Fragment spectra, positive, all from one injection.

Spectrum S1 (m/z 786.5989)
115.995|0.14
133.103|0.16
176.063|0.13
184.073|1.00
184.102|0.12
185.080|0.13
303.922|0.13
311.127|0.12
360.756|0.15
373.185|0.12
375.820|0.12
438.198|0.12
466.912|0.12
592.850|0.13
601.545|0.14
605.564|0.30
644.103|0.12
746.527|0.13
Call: Assigned ions: 185.080 C9H13O4+, 184.073 C5H15NO4P+. Level 3: PC 36:2 | C44H84NO8P | [M+H]+. Retention 6.3 min.

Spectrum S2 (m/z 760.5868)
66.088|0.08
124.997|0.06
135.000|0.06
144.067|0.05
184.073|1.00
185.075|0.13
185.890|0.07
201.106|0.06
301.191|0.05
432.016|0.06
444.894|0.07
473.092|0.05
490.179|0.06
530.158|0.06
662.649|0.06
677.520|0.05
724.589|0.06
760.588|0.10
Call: Composition C42H83NO8P+; not identified further. Estimated probability 1.00. Retention 7.3 min.

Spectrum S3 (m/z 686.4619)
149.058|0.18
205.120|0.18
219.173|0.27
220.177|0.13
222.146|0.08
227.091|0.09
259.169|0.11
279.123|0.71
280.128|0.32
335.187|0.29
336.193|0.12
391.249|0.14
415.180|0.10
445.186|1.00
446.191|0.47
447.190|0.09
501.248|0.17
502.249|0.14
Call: Composition C40H64NO8+; not identified further. Class: Benzene and substituted derivatives. Estimated probability 0.95. Retention 9.3 min.

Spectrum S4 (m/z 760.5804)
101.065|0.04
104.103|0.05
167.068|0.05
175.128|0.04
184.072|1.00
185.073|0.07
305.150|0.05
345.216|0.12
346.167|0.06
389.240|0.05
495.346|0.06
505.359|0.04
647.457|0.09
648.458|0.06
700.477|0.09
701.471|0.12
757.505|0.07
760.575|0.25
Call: Fragments are those of a phosphatidylcholine. Mass fits PC 34:1, C42H82NO8P, as [M+H]+. Retention 10.4 min.

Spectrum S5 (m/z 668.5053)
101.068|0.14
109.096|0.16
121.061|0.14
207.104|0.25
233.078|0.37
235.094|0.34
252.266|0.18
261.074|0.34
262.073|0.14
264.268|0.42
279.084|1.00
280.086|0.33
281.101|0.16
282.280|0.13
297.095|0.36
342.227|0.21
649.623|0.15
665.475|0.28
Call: Assigned ions: 297.095 C14H17O7+, 279.084 C14H15O6+, 264.268 C18H34N+. Head-group and chain ions give hexosylceramide: HexCer 18:1;O2/14:2, C38H69NO8, [M+H]+. Retention 10.9 min.

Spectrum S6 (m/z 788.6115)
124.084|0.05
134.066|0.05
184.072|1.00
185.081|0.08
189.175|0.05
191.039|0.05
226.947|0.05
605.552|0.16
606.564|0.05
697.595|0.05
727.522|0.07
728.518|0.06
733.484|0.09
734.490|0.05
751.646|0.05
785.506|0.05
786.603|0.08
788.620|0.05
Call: PC 36:1, C44H86NO8P, [M+H]+; phosphatidylcholine by its class-specific fragments. Only the total of carbons and double bonds is known. Retention 10.9 min.

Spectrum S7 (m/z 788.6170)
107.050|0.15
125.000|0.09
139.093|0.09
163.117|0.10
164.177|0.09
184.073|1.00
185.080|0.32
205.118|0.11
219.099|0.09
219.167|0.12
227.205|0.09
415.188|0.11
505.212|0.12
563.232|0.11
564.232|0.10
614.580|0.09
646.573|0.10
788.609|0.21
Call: PC 36:1, C44H86NO8P, [M+H]+; phosphatidylcholine by its class-specific fragments. Sum composition; the individual chains are not resolved. Retention 11.7 min.

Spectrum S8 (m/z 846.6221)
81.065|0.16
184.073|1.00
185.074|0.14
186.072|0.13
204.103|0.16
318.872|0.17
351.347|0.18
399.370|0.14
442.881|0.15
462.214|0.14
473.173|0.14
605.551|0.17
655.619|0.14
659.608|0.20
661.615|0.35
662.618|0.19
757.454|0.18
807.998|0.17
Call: PS 40:1, C46H88NO10P, [M+H]+; phosphatidylserine by its class-specific fragments. Retention 13.3 min.

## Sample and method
Instrument: maXis
Study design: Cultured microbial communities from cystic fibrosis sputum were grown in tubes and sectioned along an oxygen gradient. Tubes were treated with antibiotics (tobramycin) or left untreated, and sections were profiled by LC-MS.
This injection: run type: blank
Data set: 3D WinCF Tubes
Repository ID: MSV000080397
